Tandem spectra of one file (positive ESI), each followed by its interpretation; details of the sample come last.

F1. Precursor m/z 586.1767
strong (>30%): 181.049 [C9H9O4+]
medium (5-30%): 70.065 86.096 137.060 [C8H9O2+] 151.039 [C8H7O3+] 167.070 [C9H11O3+] 179.070 [C10H11O3+] 209.080 [C11H13O4+]
weak (<5%): 65.039 [C5H5+] 72.081 84.081 85.028 [C4H5O2+] 171.065 [C8H11O4+] 410.255
Annotation?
C25H32NO15+; most likely C25H28O15 as [M+NH4]+. No structure assigned. tR 264 s.

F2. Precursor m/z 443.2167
strong (>30%): 72.081 [C4H10N+] 313.107 [C18H17O5+] 425.206 [C24H29N2O5+] 443.217 [C24H31N2O6+ (precursor)]
medium (5-30%): 70.065 [C4H8N+] 86.096 [C5H12N+] 163.075 [C10H11O2+] 165.055 [C9H9O3+] 177.055 [C10H9O3+] 193.049 [C10H9O4+] 213.159 [C11H21N2O2+] 271.097 [C16H15O4+] 312.122 [C18H18NO4+] 354.133 [C20H20NO5+] 355.116
weak (<5%): 107.049 [C7H7O+] 121.065 [C8H9O+] 185.165 231.170 [C11H23N2O3+] 234.149 253.154 426.189
Identity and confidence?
Ion formula C24H31N2O6+; adduct and structure open. tR 264 s.

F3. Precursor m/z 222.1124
strong (>30%): 58.065 [C3H8N+] 119.049 [C8H7O+] 135.044 [C8H7O2+] 178.123 [C11H16NO+] 222.112 [C12H16NO3+ (precursor)]
medium (5-30%): 59.073 91.065 107.049 [C7H7O+] 118.041 [C8H6O+•] 162.055 [C9H8NO2+] 163.039 [C9H7O3+]
weak (<5%): 60.081 [C3H10N+] 73.931 90.046
What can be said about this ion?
Ion formula C12H16NO3+; adduct and structure open. tR 265 s.

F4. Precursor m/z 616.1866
strong (>30%): 181.049 [C9H9O4+]
medium (5-30%): 70.065 167.070 [C9H11O3+] 209.081 [C11H13O4+]
weak (<5%): 65.039 86.096 171.065 [C8H11O4+]
Which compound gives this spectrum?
C26H34NO16+; most likely C26H30O16 as [M+NH4]+. No structure assigned. tR 266 s.

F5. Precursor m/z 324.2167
strong (>30%): 86.096 [C5H12N+] 105.070 [C8H9+] 132.102 [C6H14NO2+] 133.101 [C10H13+]
medium (5-30%): 55.054 [C4H7+] 67.054 [C5H7+] 69.070 [C5H9+] 79.054 [C6H7+] 81.070 [C6H9+] 91.063 93.070 [C7H9+] 107.086 [C8H11+] 109.065 [C7H9O+] 119.086 [C9H11+] 131.085 [C10H11+] 147.116 [C11H15+] 149.096 [C10H13O+] 151.111 [C10H15O+] 175.112 [C12H15O+] 193.122 [C12H17O2+] 278.211 [C17H28NO2+] 324.215 [C18H30NO4+ (precursor)]
Annotation?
Formula C18H29NO4, ion [M+H]+. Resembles JA-L-Ile (CC(CC)C(NC(=O)CC1CCC(=O)C1CC=CCC)C(=O)O) but not peak for peak; possibly an isomer. tR 266 s.

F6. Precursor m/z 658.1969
strong (>30%): 181.049 [C9H9O4+]
medium (5-30%): 167.070 [C9H11O3+] 171.065 [C8H11O4+] 209.081 [C11H13O4+]
weak (<5%): 65.039 [C5H5+] 85.028
What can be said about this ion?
Best ion formula, uncertain: C28H36NO17+. tR 266 s.

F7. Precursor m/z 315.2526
strong (>30%): 69.070 [C5H9+] 81.070 [C6H9+] 121.101 [C9H13+] 139.112 [C9H15O+] 203.128 [C10H19O4+] 259.190 [C14H27O4+ from *OC(=O)CCCCCCCCC(=O)OCCCC]
medium (5-30%): 55.054 [C4H7+] 57.070 [C4H9+ from *CCCC] 67.054 [C5H7+] 70.065 79.054 [C6H7+] 83.049 [C5H7O+] 93.070 [C7H9+] 95.085 [C7H11+] 97.065 [C6H9O+] 97.101 [C7H13+] 107.085 [C8H11+] 131.085 [C10H11+] 149.097 [C10H13O+] 157.122 [C9H17O2+ from *CCCCC(=O)OCCCC] 167.107 [C10H15O2+] 185.117 [C10H17O3+]
Best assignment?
Neutral formula C18H34O4 ([M+H]+); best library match Dibutyl sebacate, SMILES C(CCCCCCC(=O)OCCCC)CC(=O)OCCCC. Class: Lipids and lipid-like molecules / Fatty Acyls. tR 266 s.

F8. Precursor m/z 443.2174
strong (>30%): 72.081 [C4H10N+] 86.096 [C5H12N+] 167.070 [C9H11O3+] 443.217 [C24H31N2O6+ (precursor)]
medium (5-30%): 70.065 [C4H8N+] 91.067 107.049 [C7H7O+] 120.081 [C8H10N+] 121.065 [C8H9O+] 163.075 [C10H11O2+] 165.054 [C9H9O3+] 168.074 169.076 177.054 [C10H9O3+] 185.165 [C10H21N2O+] 206.117 [C12H16NO2+] 209.080 [C11H13O4+] 213.161 312.123 [C18H18NO4+] 313.105 354.133 [C20H20NO5+] 425.206 [C24H29N2O5+]
What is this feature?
Ion formula C24H31N2O6+; adduct and structure open. tR 268 s.

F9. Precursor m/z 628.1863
strong (>30%): 181.049 [C9H9O4+]
medium (5-30%): 137.060 [C8H9O2+] 151.039 [C8H7O3+] 167.070 [C9H11O3+] 171.065 [C8H11O4+] 179.070 [C10H11O3+]
weak (<5%): 65.039 [C5H5+] 70.065 85.028 86.096 209.080 [C11H13O4+]
Which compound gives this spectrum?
Ion formula C27H34NO16+; adduct and structure open. tR 268 s.

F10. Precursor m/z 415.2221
strong (>30%): 72.081 [C4H10N+] 107.049 [C7H7O+] 137.060 [C8H9O2+] 220.133 [C13H18NO2+] 237.159 [C13H21N2O2+] 250.143 [C14H20NO3+] 415.222 [C23H31N2O5+ (precursor)]
medium (5-30%): 149.059 [C9H9O2+] 179.070 [C10H11O3+] 267.170 [C14H23N2O3+]
weak (<5%): 219.148 249.160
Identity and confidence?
Ion formula C23H31N2O5+; adduct and structure open. tR 269 s.

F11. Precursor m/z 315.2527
strong (>30%): 69.070 [C5H9+] 121.101 [C9H13+] 139.112 [C9H15O+] 203.128 [C10H19O4+] 259.190 [C14H27O4+ from *OC(=O)CCCCCCCCC(=O)OCCCC]
medium (5-30%): 55.054 [C4H7+] 57.070 [C4H9+ from *CCCC] 67.054 [C5H7+] 79.054 [C6H7+] 81.070 [C6H9+] 83.049 [C5H7O+] 93.070 [C7H9+] 95.085 [C7H11+] 97.065 [C6H9O+] 97.101 [C7H13+] 107.085 [C8H11+] 111.117 [C8H15+] 131.085 [C10H11+] 149.096 [C10H13O+] 157.122 [C9H17O2+ from *CCCCC(=O)OCCCC] 185.117 [C10H17O3+]
weak (<5%): 70.065
What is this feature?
Neutral formula C18H34O4 ([M+H]+); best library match Dibutyl sebacate, SMILES CCCCOC(=O)CCCCCCCCC(=O)OCCCC. tR 270 s.

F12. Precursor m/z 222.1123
strong (>30%): 58.065 [C3H8N+] 119.049 [C8H7O+] 135.044 [C8H7O2+] 222.112 [C12H16NO3+ (precursor)]
medium (5-30%): 59.073 87.044 [C4H7O2+] 107.049 [C7H7O+] 118.041 [C8H6O+•] 162.055 [C9H8NO2+] 163.039 [C9H7O3+] 178.123 [C11H16NO+]
weak (<5%): 55.035 56.039 59.049 [C3H7O+] 60.081 [C3H10N+] 91.065 159.810 187.077 209.108
Best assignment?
Ion formula C12H16NO3+; adduct and structure open. tR 271 s.

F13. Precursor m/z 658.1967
strong (>30%): 181.049 [C9H9O4+]
medium (5-30%): 167.070 [C9H11O3+] 171.065 [C8H11O4+] 209.081 [C11H13O4+]
weak (<5%): 65.039
What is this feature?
Best ion formula, uncertain: C28H36NO17+. tR 273 s.

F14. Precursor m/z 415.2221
strong (>30%): 72.081 [C4H10N+] 107.049 [C7H7O+] 137.060 [C8H9O2+] 220.133 [C13H18NO2+] 237.160 [C13H21N2O2+] 250.143 [C14H20NO3+] 267.169 [C14H23N2O3+] 415.221 [C23H31N2O5+ (precursor)]
medium (5-30%): 86.096 [C5H12N+] 119.085 [C9H11+] 149.059 [C9H9O2+] 179.070 [C10H11O3+] 181.049 [C9H9O4+]
weak (<5%): 84.081 [C5H10N+] 107.085 148.042 157.134 198.147 231.170 245.186 275.201 [C18H27O2+] 276.202
Best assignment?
C23H31N2O5+; most likely C23H30N2O5 as [M+H]+. No structure assigned. Likely class: Phenols. tR 273 s.
Ranked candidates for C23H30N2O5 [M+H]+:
COc1cc(CCC(=O)NCCCCNC(=O)CCc2ccc(O)cc2)ccc1O (in silico) (0.21)
other (0.79)

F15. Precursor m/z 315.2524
strong (>30%): 69.070 [C5H9+] 121.101 [C9H13+] 139.111 [C9H15O+] 203.128 [C10H19O4+] 259.190 [C14H27O4+ from *OC(=O)CCCCCCCCC(=O)OCCCC]
medium (5-30%): 55.054 [C4H7+] 57.070 [C4H9+ from *CCCC] 67.054 [C5H7+] 70.065 79.054 [C6H7+] 81.070 [C6H9+] 83.049 [C5H7O+] 91.067 93.070 [C7H9+] 95.085 [C7H11+] 97.065 [C6H9O+] 97.101 [C7H13+] 107.085 [C8H11+] 116.070 131.085 [C10H11+] 149.096 [C10H13O+] 185.117 [C10H17O3+]
Annotation?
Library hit: Dibutyl sebacate; C18H34O4; [M+H]+; CCCCOC(=O)CCCCCCCCC(=O)OCCCC. Stereochemistry is not determined. Class: Fatty Acyls. tR 274 s.

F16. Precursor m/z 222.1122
strong (>30%): 58.065 [C3H8N+] 119.049 [C8H7O+] 135.044 [C8H7O2+] 178.122 [C11H16NO+] 222.112 [C12H16NO3+ (precursor)]
medium (5-30%): 59.073 60.081 [C3H10N+] 107.049 [C7H7O+] 118.041 [C8H6O+•] 120.081 [C8H10N+] 162.055 [C9H8NO2+] 163.039 [C9H7O3+]
weak (<5%): 57.008 90.046 91.063 181.855
Identity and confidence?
Ion formula C12H16NO3+; adduct and structure open. tR 275 s.

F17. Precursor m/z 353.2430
strong (>30%): 271.075 335.233 [C19H31N2O3+] 353.243 [C19H33N2O4+ (precursor)]
medium (5-30%): 273.092 289.227 [C18H29N2O+] 317.223 [C19H29N2O2+]
weak (<5%): 67.054 [C5H7+] 69.070 81.070 104.035 [C3H6NO3+] 109.076 [C6H9N2+] 124.158 137.059 [C8H9O2+] 159.180 163.122 177.138 [C11H17N2+] 255.080 273.233 [C18H29N2+] 287.070 304.782 307.239
Annotation?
Ion formula C19H33N2O4+; adduct and structure open. tR 276 s.

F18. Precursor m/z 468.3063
strong (>30%): 110.071 [C5H8N3+] 156.077 [C6H10N3O2+] 468.306 [C24H42N3O6+ (precursor)]
medium (5-30%): 83.060 [C4H7N2+] 95.060 [C5H7N2+]
weak (<5%): 93.045 [C5H5N2+]
Best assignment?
Ion formula C24H42N3O6+; adduct and structure open. Likely class: Carboxylic acids and derivatives. tR 276 s.

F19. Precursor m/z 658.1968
strong (>30%): 167.070 [C9H11O3+] 181.049 [C9H9O4+]
medium (5-30%): 85.028 [C4H5O2+] 171.065 [C8H11O4+] 209.081 [C11H13O4+]
weak (<5%): 65.039
What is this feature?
Best ion formula, uncertain: C28H36NO17+. tR 277 s.

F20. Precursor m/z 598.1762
strong (>30%): 151.039 [C8H7O3+] 179.070 [C10H11O3+]
medium (5-30%): 110.071 137.060 [C8H9O2+]
weak (<5%): 141.055 181.050 [C9H9O4+]
Best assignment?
Best ion formula, uncertain: C26H32NO15+. tR 277 s.

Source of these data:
Organism: Mus musculus
Instrument: Q Exactive
Sample: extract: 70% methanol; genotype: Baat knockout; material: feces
Study: BAAT knockout mouse metabolome
Tags: Mouse, bile acid, BAAT
